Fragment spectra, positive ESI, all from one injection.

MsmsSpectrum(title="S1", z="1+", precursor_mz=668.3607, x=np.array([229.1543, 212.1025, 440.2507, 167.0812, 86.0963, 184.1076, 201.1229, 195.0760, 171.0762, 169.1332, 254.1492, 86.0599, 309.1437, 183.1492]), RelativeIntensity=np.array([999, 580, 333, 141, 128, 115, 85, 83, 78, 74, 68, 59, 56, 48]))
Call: C30H50N7O10+; most likely C30H49N7O10 as [M+H]+. No structure assigned. Observed at 2.3 min.
Annotated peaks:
- 86.0599 C4H8NO+
- 86.0963 C5H12N+
- 167.0812 C8H11N2O2+
- 169.1332 C9H17N2O+
- 171.0762 C7H11N2O3+
- 183.1492 C10H19N2O+
- 184.1076 C8H14N3O2+
- 195.0760 C9H11N2O3+
- 201.1229 C9H17N2O3+
- 212.1025 C9H14N3O3+
- 229.1543 C11H21N2O3+
- 254.1492 C12H20N3O3+
- 309.1437 C15H21N2O5+

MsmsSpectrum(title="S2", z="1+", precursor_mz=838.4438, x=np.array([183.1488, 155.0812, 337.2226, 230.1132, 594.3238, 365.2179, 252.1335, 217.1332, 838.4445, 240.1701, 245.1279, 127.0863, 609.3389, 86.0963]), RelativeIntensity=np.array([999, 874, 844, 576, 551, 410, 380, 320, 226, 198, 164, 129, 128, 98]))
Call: C41H60N9O10+; most likely C41H59N9O10 as [M+H]+. No structure assigned. Likely class: Peptidomimetics. Observed at 2.4 min.
Possible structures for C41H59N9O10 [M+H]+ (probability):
- CCC(C)C(NC(=O)C1CCCN1C(=O)CNC(=O)C1CCCN1C(=O)C(Cc1ccccc1)NC(=O)C1CCCN1)C(=O)N1CCCC1C(=O)NC(CC(N)=O)C(=O)O (45%)
- CC(C)CC(NC(=O)C1CCCN1C(=O)CNC(=O)C1CCCN1C(=O)C(Cc1ccccc1)NC(=O)C1CCCN1)C(=O)N1CCCC1C(=O)NC(CC(N)=O)C(=O)O (in silico) (4%)
- not listed (51%)
Annotated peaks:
- 86.0963 C5H12N+
- 127.0863 C6H11N2O+
- 155.0812 C7H11N2O2+
- 183.1488 C10H19N2O+
- 217.1332 C13H17N2O+
- 230.1132 C9H16N3O4+
- 240.1701 C12H22N3O2+
- 245.1279 C14H17N2O2+
- 252.1335 C12H18N3O3+
- 838.4445 C41H60N9O10+ precursor

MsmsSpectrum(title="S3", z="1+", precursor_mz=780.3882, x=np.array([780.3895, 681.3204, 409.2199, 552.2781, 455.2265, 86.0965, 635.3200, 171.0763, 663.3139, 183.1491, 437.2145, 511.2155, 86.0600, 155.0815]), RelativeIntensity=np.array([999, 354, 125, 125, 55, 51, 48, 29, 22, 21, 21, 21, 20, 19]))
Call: C37H55N7NaO10+; most likely C37H55N7O10 as [M+Na]+. No structure assigned. Likely class: Carboxylic acids and derivatives. Observed at 2.6 min.
Possible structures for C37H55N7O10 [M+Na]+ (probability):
- CC(NC(=O)C(N)C(C)C)C(=O)N1CCCC1C(=O)NC(Cc1ccccc1)C(=O)N1CCCC1C(=O)NC(CCC(=O)O)C(=O)NC(C(=O)O)C(C)C (in silico) (21%)
- not listed (79%)
Annotated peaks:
- 86.0600 C4H8NO+
- 86.0965 C5H12N+
- 155.0815 C7H11N2O2+
- 171.0763 C7H11N2O3+
- 183.1491 C10H19N2O+
- 780.3895 C37H55N7NaO10+ precursor

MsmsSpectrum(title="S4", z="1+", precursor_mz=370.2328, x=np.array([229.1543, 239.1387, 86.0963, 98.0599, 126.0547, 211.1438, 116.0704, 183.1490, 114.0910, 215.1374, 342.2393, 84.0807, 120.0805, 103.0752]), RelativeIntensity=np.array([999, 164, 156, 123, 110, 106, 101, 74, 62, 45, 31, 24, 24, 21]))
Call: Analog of diprotin A (CCC(C)C(N)C(=O)N1CCCC1C(=O)NC(C(=O)O)C(C)CC); mass difference +27.9949, +CO. Ion C18H32N3O5+, neutral C18H31N3O5. The formula is firmer than the structure. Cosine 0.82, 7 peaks. Observed at 2.8 min.
Annotated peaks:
- 84.0807 C5H10N+
- 86.0963 C5H12N+
- 98.0599 C5H8NO+
- 114.0910 C6H12NO+
- 116.0704 C5H10NO2+
- 126.0547 C6H8NO2+
- 183.1490 C10H19N2O+
- 211.1438 C11H19N2O2+
- 229.1543 C11H21N2O3+
- 239.1387 C12H19N2O3+
- 342.2393 C17H32N3O4+ (CO lost)

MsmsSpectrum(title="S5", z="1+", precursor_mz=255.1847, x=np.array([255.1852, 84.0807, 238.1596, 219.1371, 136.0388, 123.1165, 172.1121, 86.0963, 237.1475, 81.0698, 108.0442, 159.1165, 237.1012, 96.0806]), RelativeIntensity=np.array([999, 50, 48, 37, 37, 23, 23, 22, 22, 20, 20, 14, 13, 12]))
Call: The ion is C17H23N2+. Observed at 2.9 min.
Annotated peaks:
- 81.0698 C6H9+
- 84.0807 C5H10N+
- 86.0963 C5H12N+
- 96.0806 C6H10N+
- 123.1165 C9H15+
- 159.1165 C12H15+ (C5H8N2 lost)
- 172.1121 C12H14N+ (C5H9N lost)
- 238.1596 C17H20N+ (NH3 lost)
- 255.1852 C17H23N2+ precursor

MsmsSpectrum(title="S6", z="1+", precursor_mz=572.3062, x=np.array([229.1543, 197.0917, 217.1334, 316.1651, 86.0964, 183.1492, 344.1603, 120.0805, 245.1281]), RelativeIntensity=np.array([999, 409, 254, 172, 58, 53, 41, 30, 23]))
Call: C29H42N5O7+; most likely C29H41N5O7 as [M+H]+. No structure assigned. Observed at 3.0 min.
Annotated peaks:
- 86.0964 C5H12N+
- 183.1492 C10H19N2O+
- 197.0917 C9H13N2O3+
- 217.1334 C13H17N2O+
- 229.1543 C11H21N2O3+
- 316.1651 C17H22N3O3+
- 344.1603 C18H22N3O4+

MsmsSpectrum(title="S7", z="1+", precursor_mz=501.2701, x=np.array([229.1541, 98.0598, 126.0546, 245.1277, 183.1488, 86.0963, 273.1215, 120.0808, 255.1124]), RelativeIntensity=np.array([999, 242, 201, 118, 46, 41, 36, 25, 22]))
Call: The ion is C26H37N4O6+. Observed at 3.1 min.
Annotated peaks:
- 86.0963 C5H12N+
- 98.0598 C5H8NO+
- 126.0546 C6H8NO2+
- 183.1488 C10H19N2O+
- 229.1541 C11H21N2O3+
- 245.1277 C14H17N2O2+

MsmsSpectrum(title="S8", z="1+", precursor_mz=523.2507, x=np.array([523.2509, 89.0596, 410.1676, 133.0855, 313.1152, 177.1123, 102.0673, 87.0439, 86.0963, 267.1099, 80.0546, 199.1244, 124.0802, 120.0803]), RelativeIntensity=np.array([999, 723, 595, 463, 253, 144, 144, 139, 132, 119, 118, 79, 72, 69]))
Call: C26H36N4NaO6+; most likely C26H36N4O6 as [M+Na]+. No structure assigned. Another ion of the same compound would help confirm this. Observed at 3.1 min.
Annotated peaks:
- 86.0963 C5H12N+
- 87.0439 C4H7O2+
- 120.0803 C8H10N+
- 267.1099 C14H16N2NaO2+
- 313.1152 C15H18N2NaO4+
- 410.1676 C20H25N3NaO5+
- 523.2509 C26H36N4NaO6+ precursor

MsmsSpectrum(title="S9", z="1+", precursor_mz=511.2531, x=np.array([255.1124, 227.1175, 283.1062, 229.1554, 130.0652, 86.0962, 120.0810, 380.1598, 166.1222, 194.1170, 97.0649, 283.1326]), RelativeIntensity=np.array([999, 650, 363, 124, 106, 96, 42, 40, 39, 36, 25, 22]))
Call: C27H35N4O6+; most likely C27H34N4O6 as [M+H]+. No structure assigned. Observed at 3.2 min.
Annotated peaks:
- 86.0962 C5H12N+
- 120.0810 C8H10N+
- 130.0652 C9H8N+
- 227.1175 C14H15N2O+
- 255.1124 C15H15N2O2+
- 283.1062 C16H15N2O3+
- 380.1598 C21H22N3O4+

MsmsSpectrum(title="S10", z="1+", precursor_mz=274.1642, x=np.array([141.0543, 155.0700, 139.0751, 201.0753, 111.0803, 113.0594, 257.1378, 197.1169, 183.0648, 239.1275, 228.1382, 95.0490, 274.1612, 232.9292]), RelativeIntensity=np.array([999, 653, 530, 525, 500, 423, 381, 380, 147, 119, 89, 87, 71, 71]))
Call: C13H24NO5+; most likely C13H20O5 as [M+NH4]+. No structure assigned. Observed at 3.5 min.
Annotated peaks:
- 95.0490 C6H7O+
- 111.0803 C7H11O+
- 113.0594 C6H9O2+
- 139.0751 C8H11O2+
- 141.0543 C7H9O3+
- 155.0700 C8H11O3+
- 197.1169 C11H17O3+ (C2H7NO2 lost)
- 201.0753 C9H13O5+ (C4H11N lost)
- 239.1275 C13H19O4+ (H2O + NH3 lost)
- 257.1378 C13H21O5+ (NH3 lost)
- 274.1612 C13H24NO5+ precursor

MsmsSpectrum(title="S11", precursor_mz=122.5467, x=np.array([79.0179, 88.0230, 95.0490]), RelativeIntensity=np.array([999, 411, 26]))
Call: Unassigned. Observed at 4.8 min.

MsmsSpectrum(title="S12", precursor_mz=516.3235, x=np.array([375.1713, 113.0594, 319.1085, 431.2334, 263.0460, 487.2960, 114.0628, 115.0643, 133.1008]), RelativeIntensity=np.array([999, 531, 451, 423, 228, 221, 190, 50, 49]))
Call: No confident match or formula. Observed at 6.0 min.

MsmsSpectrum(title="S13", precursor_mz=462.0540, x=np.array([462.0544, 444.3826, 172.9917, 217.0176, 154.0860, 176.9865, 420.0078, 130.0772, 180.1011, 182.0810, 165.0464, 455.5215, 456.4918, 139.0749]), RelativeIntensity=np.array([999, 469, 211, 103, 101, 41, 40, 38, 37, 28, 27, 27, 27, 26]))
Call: Unknown. Observed at 7.3 min.

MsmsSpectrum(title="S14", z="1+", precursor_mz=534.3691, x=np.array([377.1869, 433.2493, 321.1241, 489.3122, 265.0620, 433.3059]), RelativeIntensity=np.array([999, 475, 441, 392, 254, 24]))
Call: Formula C31H52NO4P ([M+H]+), rings plus double bonds: 7. No structure assigned. Observed at 7.4 min.
Annotated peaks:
- 265.0620 C13H14O4P+
- 321.1241 C17H22O4P+
- 377.1869 C21H30O4P+
- 433.2493 C25H38O4P+
- 489.3122 C29H46O4P+ (C2H7N lost)

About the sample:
Species: Homo sapiens
Acquired on: Q Exactive
Preparation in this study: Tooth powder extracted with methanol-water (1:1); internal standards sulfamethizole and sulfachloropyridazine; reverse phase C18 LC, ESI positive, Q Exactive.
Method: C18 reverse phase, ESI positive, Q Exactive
Clinical group: no disease reported
Extract: methanol-water (1:1)
Material: tooth powder
Title: phase2 1000 teeth
Keywords: Teeth, Stains
Accession: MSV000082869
